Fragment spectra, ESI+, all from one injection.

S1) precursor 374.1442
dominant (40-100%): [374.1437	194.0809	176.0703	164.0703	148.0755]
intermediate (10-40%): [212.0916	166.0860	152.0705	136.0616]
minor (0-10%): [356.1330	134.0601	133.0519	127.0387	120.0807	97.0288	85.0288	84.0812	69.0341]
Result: Ion formula C16H24NO9+; adduct and structure open. Confidence 1.00. CE 27.5.
Assigned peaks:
  m/z 69.0341 C4H5O+
  m/z 85.0288 C4H5O2+
  m/z 97.0288 C5H5O2+
  m/z 120.0807 C8H10N+
  m/z 134.0601 C8H8NO+
  m/z 136.0616 C4H10NO4+
  m/z 148.0755 C9H10NO+
  m/z 152.0705 C8H10NO2+
  m/z 164.0703 C9H10NO2+
  m/z 166.0860 C9H12NO2+
  m/z 176.0703 C10H10NO2+
  m/z 194.0809 C10H12NO3+
  m/z 212.0916 C10H14NO4+
  m/z 356.1330 C16H22NO8+ (H2O lost)
  m/z 374.1437 C16H24NO9+ (precursor)

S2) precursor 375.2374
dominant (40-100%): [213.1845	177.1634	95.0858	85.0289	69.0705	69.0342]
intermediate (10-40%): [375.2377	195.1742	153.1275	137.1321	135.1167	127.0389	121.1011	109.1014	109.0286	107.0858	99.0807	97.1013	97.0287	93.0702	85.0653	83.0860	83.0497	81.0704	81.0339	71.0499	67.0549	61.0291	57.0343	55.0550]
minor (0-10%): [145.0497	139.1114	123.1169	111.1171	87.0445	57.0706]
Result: Ion formula C19H35O7+; adduct and structure open. Confidence 1.00. CE 27.5.
Assigned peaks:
  m/z 55.0550 C4H7+
  m/z 57.0343 C3H5O+
  m/z 57.0706 C4H9+
  m/z 61.0291 C2H5O2+
  m/z 67.0549 C5H7+
  m/z 69.0342 C4H5O+
  m/z 69.0705 C5H9+
  m/z 71.0499 C4H7O+
  m/z 81.0339 C5H5O+
  m/z 81.0704 C6H9+
  m/z 83.0497 C5H7O+
  m/z 83.0860 C6H11+
  m/z 85.0289 C4H5O2+
  m/z 85.0653 C5H9O+
  m/z 87.0445 C4H7O2+
  m/z 93.0702 C7H9+
  m/z 95.0858 C7H11+
  m/z 97.0287 C5H5O2+
  m/z 97.1013 C7H13+
  m/z 99.0807 C6H11O+
  m/z 107.0858 C8H11+
  m/z 109.0286 C6H5O2+
  m/z 109.1014 C8H13+
  m/z 111.1171 C8H15+
  m/z 121.1011 C9H13+
  m/z 123.1169 C9H15+
  m/z 127.0389 C6H7O3+
  m/z 135.1167 C10H15+
  m/z 137.1321 C10H17+
  m/z 139.1114 C9H15O+
  m/z 145.0497 C6H9O4+
  m/z 153.1275 C10H17O+
  m/z 177.1634 C13H21+
  m/z 195.1742 C13H23O+
  m/z 213.1845 C13H25O2+
  m/z 375.2377 C19H35O7+ (precursor)

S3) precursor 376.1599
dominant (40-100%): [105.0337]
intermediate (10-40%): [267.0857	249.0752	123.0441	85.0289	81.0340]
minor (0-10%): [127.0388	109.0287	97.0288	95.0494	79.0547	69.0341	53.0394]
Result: Likely formula C16H22O9 ([M+NH4]+, ion C16H26NO9+). Confidence 0.99. CE 27.5.
Candidates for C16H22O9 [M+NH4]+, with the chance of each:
  O=C(OCC1OC(OC(CO)CO)C(O)C(O)C1O)c1ccccc1: 10%
  other: 90%
Assigned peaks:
  m/z 69.0341 C4H5O+
  m/z 79.0547 C6H7+
  m/z 81.0340 C5H5O+
  m/z 85.0289 C4H5O2+
  m/z 95.0494 C6H7O+
  m/z 97.0288 C5H5O2+
  m/z 105.0337 C7H5O+
  m/z 109.0287 C6H5O2+
  m/z 123.0441 C7H7O2+
  m/z 127.0388 C6H7O3+
  m/z 249.0752 C13H13O5+
  m/z 267.0857 C13H15O6+

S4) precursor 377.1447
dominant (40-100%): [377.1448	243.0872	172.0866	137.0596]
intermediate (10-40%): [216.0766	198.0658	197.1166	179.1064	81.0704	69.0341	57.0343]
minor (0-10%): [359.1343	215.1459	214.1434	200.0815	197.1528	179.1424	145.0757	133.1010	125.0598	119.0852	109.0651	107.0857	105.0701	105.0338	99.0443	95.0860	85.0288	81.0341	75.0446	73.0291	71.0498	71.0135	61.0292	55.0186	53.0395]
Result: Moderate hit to Riboflavin, Cc1cc2nc3c(=O)[nH]c(=O)nc-3n(CC(O)C(O)C(O)CO)c2cc1C; C17H20N4O6 as [M+H]+. The formula is firmer than the structure. Compound class: Organoheterocyclic compounds > Pteridines and derivatives. CE 27.5.
Assigned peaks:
  m/z 57.0343 C3H5O+
  m/z 61.0292 C2H5O2+
  m/z 69.0341 C4H5O+
  m/z 71.0498 C4H7O+
  m/z 75.0446 C3H7O2+
  m/z 81.0341 C5H5O+
  m/z 99.0443 C5H7O2+
  m/z 145.0757 C9H9N2+
  m/z 172.0866 C10H10N3+
  m/z 198.0658 C11H8N3O+
  m/z 216.0766 C11H10N3O2+
  m/z 359.1343 C17H19N4O5+ (H2O lost)
  m/z 377.1448 C17H21N4O6+ (precursor)

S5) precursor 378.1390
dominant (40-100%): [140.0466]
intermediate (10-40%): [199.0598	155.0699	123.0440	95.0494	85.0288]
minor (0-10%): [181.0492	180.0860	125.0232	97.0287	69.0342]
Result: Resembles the [M+NH4]+ spectrum of 1-O-(3,4,5-Trimethoxybenzoyl)-b-D-glucopyranoside (COc1cc(C(=O)OC2OC(CO)C(O)C(O)C2O)cc(OC)c1OC, m/z 392.1551); the precursor differs by -CH2. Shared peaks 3, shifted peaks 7. Ion C15H24NO10+, neutral C15H20O10. Most simply one CH2 fewer (demethylated form or lower homolog), position undetermined. The link is tentative. CE 27.5.
Assigned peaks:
  m/z 85.0288 C4H5O2+
  m/z 95.0494 C6H7O+
  m/z 97.0287 C5H5O2+
  m/z 123.0440 C7H7O2+
  m/z 125.0232 C6H5O3+
  m/z 140.0466 C7H8O3+•
  m/z 155.0699 C8H11O3+
  m/z 181.0492 C9H9O4+
  m/z 199.0598 C9H11O5+

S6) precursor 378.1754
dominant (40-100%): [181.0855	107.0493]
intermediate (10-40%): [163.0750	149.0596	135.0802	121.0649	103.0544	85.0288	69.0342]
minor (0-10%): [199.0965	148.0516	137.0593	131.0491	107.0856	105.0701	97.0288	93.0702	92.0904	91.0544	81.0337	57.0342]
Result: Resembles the [M+NH4]+ spectrum of [(2S,3R,4S,5S,6R)-3,4,5-trihydroxy-6-(hydroxymethyl)oxan-2-yl] (2E,6E)-8-hydroxy-2,6-dimethylocta-2,6-dienoate (CC(=CCO)CCC=C(C)C(=O)OC1OC(CO)C(O)C(O)C1O, m/z 364.1966); the precursor differs by +O -H2. (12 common, 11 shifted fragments) Ion C16H28NO9+, neutral C16H24O9. The formula is firmer than the structure. CE 27.5.
Assigned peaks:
  m/z 57.0342 C3H5O+
  m/z 69.0342 C4H5O+
  m/z 81.0337 C5H5O+
  m/z 85.0288 C4H5O2+
  m/z 91.0544 C7H7+
  m/z 93.0702 C7H9+
  m/z 97.0288 C5H5O2+
  m/z 103.0544 C8H7+
  m/z 105.0701 C8H9+
  m/z 107.0493 C7H7O+
  m/z 107.0856 C8H11+
  m/z 121.0649 C8H9O+
  m/z 135.0802 C9H11O+
  m/z 137.0593 C8H9O2+
  m/z 163.0750 C10H11O2+
  m/z 181.0855 C10H13O3+
  m/z 199.0965 C10H15O4+

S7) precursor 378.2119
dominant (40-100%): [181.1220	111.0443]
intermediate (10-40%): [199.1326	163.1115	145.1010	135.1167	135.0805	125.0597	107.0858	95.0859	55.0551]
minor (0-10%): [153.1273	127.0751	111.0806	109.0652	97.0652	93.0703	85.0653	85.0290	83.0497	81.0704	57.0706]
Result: Likely formula C17H28O8 ([M+NH4]+, ion C17H32NO8+). Confidence 0.98. CE 27.5.
Assigned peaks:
  m/z 55.0551 C4H7+
  m/z 57.0706 C4H9+
  m/z 81.0704 C6H9+
  m/z 83.0497 C5H7O+
  m/z 93.0703 C7H9+
  m/z 95.0859 C7H11+
  m/z 107.0858 C8H11+
  m/z 111.0443 C6H7O2+
  m/z 125.0597 C7H9O2+
  m/z 127.0751 C7H11O2+
  m/z 135.0805 C9H11O+
  m/z 135.1167 C10H15+
  m/z 145.1010 C11H13+
  m/z 153.1273 C10H17O+
  m/z 163.1115 C11H15O+
  m/z 181.1220 C11H17O2+
  m/z 199.1326 C11H19O3+

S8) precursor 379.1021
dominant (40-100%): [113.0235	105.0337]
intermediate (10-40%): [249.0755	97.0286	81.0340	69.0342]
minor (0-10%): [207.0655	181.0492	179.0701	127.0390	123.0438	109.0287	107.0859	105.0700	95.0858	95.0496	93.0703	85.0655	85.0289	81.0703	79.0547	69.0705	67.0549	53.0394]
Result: Likely formula C18H18O9 ([M+H]+, ion C18H19O9+). Likely class: Organooxygen compounds. Confidence 1.00. CE 27.5.
Candidates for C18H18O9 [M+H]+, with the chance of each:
  O=C(OCC1OC(Oc2coccc2=O)C(O)C(O)C1O)c1ccccc1 (in silico): 12%
  other: 88%
Assigned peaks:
  m/z 53.0394 C4H5+
  m/z 69.0342 C4H5O+
  m/z 79.0547 C6H7+
  m/z 81.0340 C5H5O+
  m/z 81.0703 C6H9+
  m/z 85.0289 C4H5O2+
  m/z 93.0703 C7H9+
  m/z 95.0496 C6H7O+
  m/z 95.0858 C7H11+
  m/z 97.0286 C5H5O2+
  m/z 105.0337 C7H5O+
  m/z 105.0700 C8H9+
  m/z 107.0859 C8H11+
  m/z 109.0287 C6H5O2+
  m/z 113.0235 C5H5O3+
  m/z 123.0438 C7H7O2+
  m/z 127.0390 C6H7O3+
  m/z 181.0492 C9H9O4+
  m/z 249.0755 C13H13O5+

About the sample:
Organism listed for the study: Prunus persica
Acquired on: Q Exactive
Dataset: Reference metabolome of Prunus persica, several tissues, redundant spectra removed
